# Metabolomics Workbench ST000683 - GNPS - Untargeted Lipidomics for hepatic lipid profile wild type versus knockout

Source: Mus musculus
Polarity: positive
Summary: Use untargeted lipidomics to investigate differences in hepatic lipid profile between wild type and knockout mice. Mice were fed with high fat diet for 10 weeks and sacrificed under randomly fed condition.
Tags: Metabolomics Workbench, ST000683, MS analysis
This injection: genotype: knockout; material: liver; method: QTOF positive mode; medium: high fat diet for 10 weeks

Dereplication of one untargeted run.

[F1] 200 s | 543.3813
59.0655	1
132.0445	1
149.0746	7	C5H13N2OS+
261.1219	3
265.1037	1
265.2511	2
294.2811	6	C19H36NO+
319.2630	2
336.2857	18
413.3203	100	C23H45N2O2S+ loss of C6H10O3
439.2076	2
481.2272	1
483.1805	2
483.2281	2
525.3716	50	C29H53N2O4S+ loss of H2O
543.3848	45	C29H55N2O5S+ (precursor)
Result: Likely formula C29H54N2O5S ([M+H]+, ion C29H55N2O5S+). Class: Fatty Acyls.
Structure candidates for C29H54N2O5S [M+H]+, most likely first: CCCCCCCCC=CCCCCCCCC(=O)SCCNC(=O)CCNC(=O)C(O)C(C)(C)CO (in silico), p=17%; not listed, p=83%

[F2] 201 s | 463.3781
139.0750	5	C8H11O2+
149.0574	2
151.0746	3	C9H11O2+
165.0527	2
165.0960	3
167.0703	4	C9H11O3+
175.1146	1
177.0912	21	C11H13O2+
179.0668	2
191.1000	2
193.0890	2
203.1006	3
217.1250	1
289.2689	1
289.3061	2
307.3029	3
319.2228	2
347.2503	1
385.3515	4
399.3558	6
399.3856	2
403.3573	16	C27H47O2+ loss of C2H4O2
405.2639	3
409.3416	2
417.3720	9	C28H49O2+ loss of CH2O2
427.3599	13	C29H47O2+ loss of 2 H2O
445.3690	69	C29H49O3+ loss of H2O
463.3787	100	C29H51O4+ (precursor)
Result: Likely formula C29H50O4 ([M+H]+, ion C29H51O4+).
Structure candidates for C29H50O4 [M+H]+, most likely first: CC1=C(C)C(=O)C2(CCC(C)(O)CCCC(C)CCCC(C)CCCC(C)C)OC2(C)C1=O, p=12%; Alpha-Tocospiro A, CC(=O)C1(O)C(C)=C(C)C(=O)C12CCC(C)(CCCC(C)CCCC(C)CCCC(C)C)O2, p=11%; CC1=C(CCC(C)(O)CCCC(C)CCCC(C)CCCC(C)C)C(=O)C2(C)OC2(C)C1=O, p=11%; CC(=O)C12OC(C)(CCCC(C)CCCC(C)CCCC(C)C)CCC1(O)C(=O)C(C)=C2C, p=5%; CC1=C2CCC(C)(CCCC(C)CCCC(C)CCCC(C)C)OC23OC3(C)C(C)(O)C1=O, p=3%; not listed, p=58%

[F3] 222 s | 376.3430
57.0731	2
71.0879	2
81.0705	2
85.1026	2
95.0860	3
97.1023	1
109.1044	2
111.1159	1
123.1157	2
137.1306	1
249.2616	2
267.2675	19	C18H35O+ loss of C3H11NO3
285.2785	5	C18H37O2+ loss of C3H9NO2
341.3044	100	C21H41O3+ loss of H2O + NH3
358.1755	1
359.3148	55	C21H43O4+ loss of NH3
376.3420	14	C21H46NO4+ (precursor)
Result: Likely formula C21H42O4 ([M+NH4]+, ion C21H46NO4+). Class: Glycerolipids.

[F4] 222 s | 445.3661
57.0726	2
59.0630	2
69.0724	3
71.0892	3
83.0850	5	C6H11+
97.1016	4	C7H13+
111.1156	5	C8H15+
125.1334	3	C9H17+
139.1508	3
147.0170	2
147.0319	3
149.0608	3	C9H9O2+
165.0909	9	C10H13O2+
167.0712	23	C9H11O3+
189.0923	3	C12H13O2+
205.1258	7
219.1305	2
231.1454	5
254.9452	2
296.9987	2
325.0364	3
387.1028	3
399.3795	2
427.3567	34	C29H47O2+ loss of H2O
428.3480	3
428.3762	3
428.3969	4
445.3674	100	C29H49O3+ (precursor)
Result: Ion formula C29H49O3+; adduct and structure open.

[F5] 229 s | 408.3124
57.0725	2
71.0870	3
113.1327	3
121.0284	1
149.0233	100	C8H5O3+
167.0337	15	C8H7O4+
261.1487	4
279.1599	11	C16H23O4+ loss of C8H19N
391.2847	63	C24H39O4+ loss of NH3
408.3164	4
Result: Likely formula C24H38O4 ([M+NH4]+, ion C24H42NO4+).
Structure candidates for C24H38O4 [M+NH4]+, most likely first: Bis(2-ethylhexyl) terephthalate, CCCCC(CC)COC(=O)c1ccc(C(=O)OCC(CC)CCCC)cc1, p=43%; bis(2-ethylhexyl) benzene-1,3-dicarboxylate, CCCCC(CC)COC(=O)c1cccc(C(=O)OCC(CC)CCCC)c1, p=5%; not listed, p=52%

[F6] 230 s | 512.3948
113.0597	3	C6H9O2+
125.0604	4	C7H9O2+
155.0695	5	C8H11O3+
317.3199	5	C23H41+ loss of C6H13NO6
323.3307	8	C22H43O+ loss of C7H11NO5
327.1990	3
333.3145	5	C23H41O+ loss of C6H13NO5
335.3316	9	C23H43O+ loss of C6H11NO5
361.3120	5	C24H41O2+ loss of C5H13NO4
361.3431	4
363.3254	9	C24H43O2+ loss of C5H11NO4
379.3562	40	C25H47O2+ loss of C4H7NO4
381.3386	6	C24H45O3+ loss of C5H9NO3
389.3407	8	C26H45O2+ loss of C3H9NO4
391.3572	4	C26H47O2+ loss of C3H7NO4
403.3555	4	C27H47O2+ loss of C2H7NO4
407.3528	12	C26H47O3+ loss of C3H7NO3
417.3363	5	C27H45O3+ loss of C2H9NO3
421.3663	82	C27H49O3+ loss of C2H5NO3
431.3520	13	C28H47O3+ loss of CH7NO3
433.3697	5	C28H49O3+ loss of CH5NO3
435.3425	4
449.3635	33	C28H49O4+ loss of CH5NO2
459.3454	5	C29H47O4+ loss of 2 H2O + NH3
467.3744	47	C28H51O5+ loss of CH3NO
477.3563	31	C29H49O5+ loss of H2O + NH3
495.3683	54	C29H51O6+ loss of NH3
512.3936	100	C29H54NO6+ (precursor)
Result: Likely formula C29H50O6 ([M+NH4]+, ion C29H54NO6+).

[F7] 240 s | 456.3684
57.0726	2
71.0871	2
83.0865	2
97.1025	2
111.1171	2
125.1335	2
127.0746	4
135.1185	2
149.1338	2
151.0764	2
163.1478	2
175.1487	2
189.1638	3
289.2913	2
315.3044	16	C23H39+ loss of C3H11NO5
317.3211	6	C23H41+ loss of C3H9NO5
333.3141	40	C23H41O+ loss of C3H9NO4
335.3321	5	C23H43O+ loss of C3H7NO4
343.3023	3
351.3247	57	C23H43O2+ loss of C3H7NO3
361.3093	14	C24H41O2+ loss of C2H9NO3
377.3427	4
379.3214	7	C24H43O3+ loss of C2H7NO2
395.3530	7	C25H47O3+ loss of CH3NO2
415.2737	4
421.3286	7	C26H45O4+ loss of H2O + NH3
439.3426	100	C26H47O5+ loss of NH3
456.3687	68	C26H50NO5+ (precursor)
Result: Likely formula C26H46O5 ([M+NH4]+, ion C26H50NO5+). Class: Fatty Acyls.
Structure candidates for C26H46O5 [M+NH4]+, most likely first: CCCCCCCCCCCCCCCCCC=C1CC(CO)(COC(C)=O)OC1=O, p=46%; not listed, p=54%

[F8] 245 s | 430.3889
98.0976	1	C6H12N+
114.0930	1
116.1068	1	C6H14NO+
156.1392	3	C9H18NO+
174.1476	11	C9H20NO2+
297.2778	13	C19H37O2+ loss of C6H15NO2
395.3036	1
395.3505	2	C25H47O3+ loss of H2O + NH3
412.3782	1	C25H50NO3+ loss of H2O
413.3301	1
413.3567	1
430.3882	100	C25H52NO4+ (precursor)
Result: Likely formula C25H51NO4 ([M+H]+, ion C25H52NO4+). Class: Fatty Acyls.
Structure candidates for C25H51NO4 [M+H]+, most likely first: CCCCCCCCCCCCCCCC(=O)OC(C)CN(CC(C)O)CC(C)O (in silico), p=17%; not listed, p=83%

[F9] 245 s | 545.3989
131.0632	1
132.0453	2
142.0910	1
149.0746	5	C5H13N2OS+
261.1247	2
267.2632	3
338.3026	22
344.3029	2
415.3338	100
527.3875	44	C29H55N2O4S+ loss of H2O
545.3932	46	C29H57N2O5S+ (precursor)
Result: Likely formula C29H56N2O5S ([M+H]+, ion C29H57N2O5S+).
Structure candidates for C29H56N2O5S [M+H]+, most likely first: CCCCCCCCCCCCCCCCCC(=O)SCCNC(=O)CCNC(=O)C(O)C(C)(C)CO (in silico), p=17%; not listed, p=83%

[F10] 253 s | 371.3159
55.0581	2
57.0729	3
59.0625	17
71.0872	4
83.0507	4
88.1120	2
101.0599	17	C5H9O2+
111.0443	26	C6H7O2+
129.0545	75	C6H9O3+
147.0647	24	C6H11O4+
179.0911	2
197.0981	2
197.1076	1
241.1784	20	C14H25O3+ loss of C8H18O
251.0034	1
259.1909	27	C14H27O4+ loss of C8H16
284.1917	1
293.0337	1
311.0345	4
311.2926	1
312.2964	2
312.3130	1
339.3025	1
353.1771	1
354.3016	3
354.3511	3
355.2197	1
371.3157	100	C22H43O4+ (precursor)
Result: [M+H]+ of C22H42O4. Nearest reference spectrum Di(2-ethylhexyl) adipate, CCCCC(CC)COC(=O)CCCCC(=O)OCC(CC)CCCC; the fit is partial, so an isomer is as likely. Belongs to Lipids and lipid-like molecules / Fatty Acyls.

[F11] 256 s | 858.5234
184.0731	44	C5H15NO4P+
359.2590	100	C23H35O3+
361.2766	14
385.2729	94
601.5306	4
768.5383	6
798.5430	7
822.5589	4
823.4872	23	C48H72O9P+ loss of H2O + NH3
840.5777	28
841.5038	51	C48H74O10P+ loss of NH3
855.8522	6
Result: Ion formula C48H77NO10P+; adduct and structure open. Class: Glycerophospholipids.

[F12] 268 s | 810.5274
184.0724	25	C5H15NO4P+
311.2568	100	C19H35O3+
361.2717	3
385.2740	85
387.2907	10	C25H39O3+
621.4731	3
625.5179	4
669.5446	39	C43H73O5+ loss of CH4NO5P
757.4692	3
767.5137	3
775.4927	14	C44H72O9P+ loss of H2O + NH3
792.5638	4
793.5056	47	C44H74O10P+ loss of NH3
807.9610	2
Result: Ion formula C44H77NO10P+; adduct and structure open. Class: Glycerophospholipids.

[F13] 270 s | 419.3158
57.0724	5
59.0634	1
71.0873	12
85.1014	9	C6H13+
121.0291	1
127.1475	11	C9H19+
149.0225	62	C8H5O3+
153.0522	1
167.0339	5	C8H7O4+
275.1637	16	C17H23O3+ loss of C9H20O
293.1741	14	C17H25O4+ loss of C9H18
360.3273	1
383.3489	1
384.3195	1
402.3409	1
419.3152	100	C26H43O4+ (precursor)
Result: Ion formula C26H43O4+; adduct and structure open. Class: Benzene and substituted derivatives.

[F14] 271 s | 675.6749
303.3043	5	C22H39+
321.3145	11	C22H41O+
338.3419	100	C22H44NO+
616.1777	3
675.6767	43	C44H87N2O2+ (precursor)
Result: Ion formula C44H87N2O2+; adduct and structure open. Class: Fatty Acyls.

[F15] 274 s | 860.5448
203.1791	2
269.2266	2
359.2564	1
361.2738	90	C23H37O3+
385.2737	100
387.2880	1
671.4996	3
807.4998	1
825.5056	14	C48H74O9P+ loss of H2O + NH3
843.5143	42	C48H76O10P+ loss of NH3
860.5431	52	C48H79NO10P+ (precursor)
Result: Ion formula probably C48H79NO10P+.

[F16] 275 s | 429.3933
57.0737	2
59.0618	2
67.0557	6
81.0722	2
109.1004	55	C8H13+
127.1100	9
165.0896	5
267.2680	8	C18H35O+ loss of C8H18O3
383.3297	6
393.3723	39	C26H49O2+ loss of 2 H2O
411.3803	100	C26H51O3+ loss of H2O
412.3383	3
412.3962	3
Result: Likely formula C26H52O4 ([M+H]+, ion C26H53O4+). Class: Fatty Acyls.

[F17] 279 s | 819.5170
199.1438	2
203.1743	1
269.2285	2
287.2428	1
311.2362	1
336.2048	1
337.2734	83	C21H37O3+
361.2716	19	C23H37O3+
362.2755	1
384.0658	1
385.2732	60
482.2466	1
636.4766	2
647.5038	6
678.5078	1
759.4926	22	C44H72O8P+ loss of C2H4O2
783.5015	1
801.5139	7
801.5598	1
819.5192	100	C46H76O10P+ (precursor)
Result: Ion formula probably C46H76O10P+.

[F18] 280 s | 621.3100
57.0724	1
147.1160	1
159.0799	1
175.0165	1
193.0405	1
205.0414	1
213.1633	2
215.1426	5	C15H19O+
223.0517	12	C11H12O3P+
241.0620	2
241.1953	2
243.1738	2
244.9967	1
271.2057	11	C19H27O+
279.1144	14
281.1293	1
297.1248	2
321.0280	1
335.1766	16
377.0908	1
397.0609	5	C17H19O7P2+
433.1552	6	C19H31O7P2+ loss of C14H20
453.1223	22	C21H27O7P2+ loss of C12H24
509.1847	57	C25H35O7P2+ loss of C8H16
565.2469	43	C29H43O7P2+ loss of C4H8
619.3320	1
621.3082	100	C33H51O7P2+ (precursor)
Result: Likely formula C33H50O7P2 ([M+H]+, ion C33H51O7P2+). Class: Benzene and substituted derivatives.
Structure candidates for C33H50O7P2 [M+H]+, most likely first: CC(C)(C)c1ccc(OP2OCC3(CO2)COP(=O)(Oc2ccc(C(C)(C)C)cc2C(C)(C)C)OC3)c(C(C)(C)C)c1, p=30%; CC(C)(C)c1ccc(OP2(=O)OCC3(CO2)COP(=O)(c2ccc(C(C)(C)C)cc2C(C)(C)C)OC3)c(C(C)(C)C)c1 (in silico), p=4%; not listed, p=66%

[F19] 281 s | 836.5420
203.1801	2
269.2267	2
335.2585	1
337.2742	75	C21H37O3+
339.2901	1
361.2745	100	C23H37O3+
385.2745	61
387.2905	2
647.5029	5
651.5311	2
783.5047	2
801.5065	19	C46H74O9P+ loss of H2O + NH3
819.5201	55	C46H76O10P+ loss of NH3
836.5463	68	C46H79NO10P+ (precursor)
Result: Likely formula C46H75O10P ([M+NH4]+, ion C46H79NO10P+). Class: Glycerophospholipids.

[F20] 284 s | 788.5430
184.0743	1
335.2613	2
337.2749	100	C21H37O3+
339.2910	3
599.5068	2
753.5023	6	C42H74O9P+ loss of H2O + NH3
771.5190	26	C42H76O10P+ loss of NH3
788.5447	35	C42H79NO10P+ (precursor)
Result: Likely formula C42H75O10P ([M+NH4]+, ion C42H79NO10P+).
